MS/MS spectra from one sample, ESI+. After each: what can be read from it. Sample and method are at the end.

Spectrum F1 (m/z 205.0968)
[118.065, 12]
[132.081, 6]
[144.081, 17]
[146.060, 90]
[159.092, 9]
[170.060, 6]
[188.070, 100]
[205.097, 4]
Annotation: C11H12N2O2, seen as [M+H]+. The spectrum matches Tryptophan, NC(Cc1c[nH]c2ccccc12)C(=O)O (MSI level 2). Could also be O=C(O)CNCc1c[nH]c2ccccc12. Observed at 44 s.
Annotated peaks: 118.065: C8H8N+ loss of C3H5NO2; 132.081: C9H10N+ loss of C2H3NO2; 144.081: C10H10N+ loss of CH3NO2; 146.060: C9H8NO+ loss of C2H5NO; 159.092: C10H11N2+ loss of CH2O2; 170.060: C11H8NO+ loss of H2O + NH3; 188.070: C11H10NO2+ loss of NH3; 205.097: C11H13N2O2+ (precursor)

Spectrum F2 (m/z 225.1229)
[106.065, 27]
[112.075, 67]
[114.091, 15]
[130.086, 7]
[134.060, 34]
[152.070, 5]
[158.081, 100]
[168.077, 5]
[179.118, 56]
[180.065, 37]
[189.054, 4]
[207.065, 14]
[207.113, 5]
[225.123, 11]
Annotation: Likely formula C11H16N2O3 ([M+H]+, ion C11H17N2O3+). Likely class: Carboxylic acids and derivatives. (p = 0.96). Observed at 105 s.
Ranked candidates for C11H16N2O3 [M+H]+: CCNC(=O)CCC(C(=O)O)n1cccc1 (in silico) (15%); not listed (85%)
Annotated peaks: 106.065: C7H8N+ loss of C4H9NO3; 112.075: C6H10NO+ loss of C5H7NO2; 114.091: C6H12NO+ loss of C5H5NO2; 130.086: C6H12NO2+ loss of C5H5NO; 134.060: C8H8NO+ loss of C3H9NO2; 152.070: C8H10NO2+ loss of C3H7NO; 158.081: C7H12NO3+ loss of C4H5N; 179.118: C10H15N2O+ loss of CH2O2; 180.065: C9H10NO3+ loss of C2H7N; 207.113: C11H15N2O2+ loss of H2O; 225.123: C11H17N2O3+ (precursor)

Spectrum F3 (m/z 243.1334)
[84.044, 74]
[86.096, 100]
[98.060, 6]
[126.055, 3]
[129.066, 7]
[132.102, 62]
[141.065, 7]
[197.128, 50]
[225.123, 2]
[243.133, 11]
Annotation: Likely formula C11H18N2O4 ([M+H]+, ion C11H19N2O4+). (p = 0.83). Observed at 109 s.
Ranked candidates for C11H18N2O4 [M+H]+: 3-(5-butan-2-yl-3,6-dioxopiperazin-2-yl)propanoic acid, CCC(C)C1NC(=O)C(CCC(=O)O)NC1=O (7%); PyroglutamylIsoleucine, CCC(C)C(NC(=O)C1CCC(=O)N1)C(=O)O (6%); Pyroglutamylleucine, CC(C)CC(NC(=O)C1CCC(=O)N1)C(=O)O (5%); not listed (82%)
Annotated peaks: 84.044: C4H6NO+ loss of C7H13NO3; 86.096: C5H12N+ loss of C6H7NO4; 98.060: C5H8NO+ loss of C6H11NO3; 129.066: C5H9N2O2+ loss of C6H10O2; 132.102: C6H14NO2+ loss of C5H5NO2; 141.065: C6H9N2O2+ loss of C5H10O2; 197.128: C10H17N2O2+ loss of CH2O2; 243.133: C11H19N2O4+ (precursor)

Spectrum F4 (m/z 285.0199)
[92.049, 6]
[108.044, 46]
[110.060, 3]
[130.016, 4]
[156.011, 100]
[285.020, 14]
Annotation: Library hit: Sulfachloropyridazine; C10H9ClN4O2S; [M+H]+; Nc1ccc(S(=O)(=O)Nc2ccc(Cl)nn2)cc1. Observed at 135 s.
Annotated peaks: 92.049: C6H6N+ (*c1ccc(N)cc1); 108.044: C6H6NO+ loss of C4H4ClN3OS; 110.060: C6H8NO+ loss of C4H2ClN3OS; 130.016: C4H5ClN3+ (*Nc1ccc(Cl)nn1); 156.011: C6H6NO2S+ (*S(=O)(=O)c1ccc(N)cc1); 285.020: C10H10ClN4O2S+ (precursor)

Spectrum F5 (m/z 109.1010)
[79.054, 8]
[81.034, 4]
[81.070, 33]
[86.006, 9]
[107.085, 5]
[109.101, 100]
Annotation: Composition C8H13+; not identified further. (p = 1.00). Observed at 155 s.
Annotated peaks: 79.054: C6H7+ loss of C2H6; 81.070: C6H9+ loss of C2H4; 109.101: C8H13+ (precursor)

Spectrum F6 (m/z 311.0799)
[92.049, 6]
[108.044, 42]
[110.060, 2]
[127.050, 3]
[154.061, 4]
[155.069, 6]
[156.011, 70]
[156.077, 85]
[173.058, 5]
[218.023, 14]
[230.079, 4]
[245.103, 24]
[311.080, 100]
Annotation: Putatively Sulfadimethoxine (C12H14N4O4S, [M+H]+): COc1cc(NS(=O)(=O)c2ccc(N)cc2)nc(OC)n1. Observed at 172 s.
Annotated peaks: 92.049: C6H6N+ (*c1ccc(N)cc1); 108.044: C6H6NO+; 110.060: C6H8NO+; 127.050: C5H7N2O2+ loss of C7H8N2O2S; 154.061: C6H8N3O2+ (*Nc1cc(OC)nc(OC)n1); 156.011: C6H6NO2S+ (*S(=O)(=O)c1ccc(N)cc1); 156.077: C6H10N3O2+ (*Nc1cc(OC)nc(OC)n1); 218.023: C6H8N3O4S+ (*S(=O)(=O)Nc1cc(OC)nc(OC)n1); 245.103: C12H13N4O2+ loss of H2O2S; 311.080: C12H15N4O4S+ (precursor)

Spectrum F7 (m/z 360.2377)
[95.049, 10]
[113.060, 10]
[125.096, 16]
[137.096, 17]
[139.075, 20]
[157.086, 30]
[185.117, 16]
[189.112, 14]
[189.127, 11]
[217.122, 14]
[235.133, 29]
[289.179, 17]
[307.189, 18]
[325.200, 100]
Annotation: Likely formula C18H30O6 ([M+NH4]+, ion C18H34NO6+). (p = 0.92). Observed at 190 s.
Annotated peaks: 95.049: C6H7O+; 113.060: C6H9O2+; 125.096: C8H13O+; 137.096: C9H13O+; 139.075: C8H11O2+; 157.086: C8H13O3+; 185.117: C10H17O3+ loss of C8H17NO3; 189.112: C9H17O4+ loss of C9H17NO2; 189.127: C13H17O+ loss of C5H17NO5; 289.179: C18H25O3+ loss of H9NO3; 307.189: C18H27O4+ loss of 2 H2O + NH3; 325.200: C18H29O5+ loss of H2O + NH3

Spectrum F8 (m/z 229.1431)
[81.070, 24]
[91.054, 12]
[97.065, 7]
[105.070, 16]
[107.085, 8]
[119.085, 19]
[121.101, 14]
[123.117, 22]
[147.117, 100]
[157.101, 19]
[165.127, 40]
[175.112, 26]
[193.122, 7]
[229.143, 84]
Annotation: Level 3: C12H20O4 | [M+H]+ | FA 12:2;O2 or isomer. Observed at 192 s.
Annotated peaks: 81.070: C6H9+ loss of C6H12O4; 91.054: C7H7+ loss of C5H14O4; 97.065: C6H9O+ loss of C6H12O3; 105.070: C8H9+ loss of C4H12O4; 107.085: C8H11+ loss of C4H10O4; 119.085: C9H11+ loss of C3H10O4; 121.101: C9H13+ loss of C3H8O4; 123.117: C9H15+ loss of C3H6O4; 147.117: C11H15+ loss of CH6O4; 157.101: C12H13+ loss of H8O4; 165.127: C11H17O+ loss of CH2O2 + H2O; 175.112: C12H15O+ loss of 3 H2O; 193.122: C12H17O2+ loss of 2 H2O; 229.143: C12H21O4+ (precursor)

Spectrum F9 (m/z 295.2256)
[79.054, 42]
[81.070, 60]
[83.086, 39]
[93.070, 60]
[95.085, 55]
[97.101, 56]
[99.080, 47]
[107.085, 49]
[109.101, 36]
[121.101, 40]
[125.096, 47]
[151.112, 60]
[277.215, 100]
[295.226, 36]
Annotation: Composition C18H31O3+; not identified further. (p = 1.00). Observed at 208 s.
Annotated peaks: 79.054: C6H7+; 81.070: C6H9+; 83.086: C6H11+; 93.070: C7H9+; 95.085: C7H11+; 97.101: C7H13+ loss of C11H18O3; 99.080: C6H11O+ loss of C12H20O2; 107.085: C8H11+ loss of C10H20O3; 109.101: C8H13+ loss of C10H18O3; 121.101: C9H13+ loss of C9H18O3; 125.096: C8H13O+ loss of C10H18O2; 151.112: C10H15O+ loss of C8H16O2; 277.215: C18H29O2+ loss of H2O; 295.226: C18H31O3+ (precursor)

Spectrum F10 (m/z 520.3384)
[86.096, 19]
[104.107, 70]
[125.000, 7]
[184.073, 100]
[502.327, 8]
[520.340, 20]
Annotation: Fragments are those of a lysophosphatidylcholine. Mass fits LPC 18:2, C26H50NO7P, as [M+H]+. Observed at 291 s.
Annotated peaks: 86.096: C5H12N+; 104.107: C5H14NO+; 125.000: C2H6O4P+; 184.073: C5H15NO4P+; 502.327: C26H49NO6P+ loss of H2O; 520.340: C26H51NO7P+ (precursor)

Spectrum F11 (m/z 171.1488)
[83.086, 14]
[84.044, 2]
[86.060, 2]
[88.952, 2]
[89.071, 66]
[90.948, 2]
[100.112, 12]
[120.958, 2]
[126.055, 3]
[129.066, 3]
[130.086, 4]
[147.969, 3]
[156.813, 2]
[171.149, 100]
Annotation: Likely formula C9H18N2O ([M+H]+, ion C9H19N2O+). (p = 0.96). Observed at 368 s.
Ranked candidates for C9H18N2O [M+H]+: 1-Cyclohexyl-3-ethylurea, CCNC(=O)NC1CCCCC1 (23%); 2-amino-N-cyclohexylpropanamide, CC(N)C(=O)NC1CCCCC1 (7%); not listed (70%)
Annotated peaks: 83.086: C6H11+ loss of C3H8N2O; 89.071: C3H9N2O+ loss of C6H10; 100.112: C6H14N+ loss of C3H5NO; 171.149: C9H19N2O+ (precursor)

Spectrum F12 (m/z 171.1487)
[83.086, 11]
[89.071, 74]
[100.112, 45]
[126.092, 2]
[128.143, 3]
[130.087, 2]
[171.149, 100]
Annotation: Likely formula C9H18N2O ([M+H]+, ion C9H19N2O+). (p = 0.98). Observed at 434 s.
Ranked candidates for C9H18N2O [M+H]+: 1-Cyclohexyl-3-ethylurea, CCNC(=O)NC1CCCCC1 (24%); 2-amino-N-cyclohexylpropanamide, CC(N)C(=O)NC1CCCCC1 (7%); not listed (69%)
Annotated peaks: 83.086: C6H11+ loss of C3H8N2O; 89.071: C3H9N2O+ loss of C6H10; 100.112: C6H14N+ loss of C3H5NO; 171.149: C9H19N2O+ (precursor)

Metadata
Instrument: Q Exactive
Study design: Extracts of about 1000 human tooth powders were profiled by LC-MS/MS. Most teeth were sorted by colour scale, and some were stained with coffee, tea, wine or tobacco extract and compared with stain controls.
Run details: run type: standard; material: tea stain extract; method: C18 reverse phase, ESI positive, Q Exactive; extract: methanol-water (1:1)
Study: phase2 1000 teeth
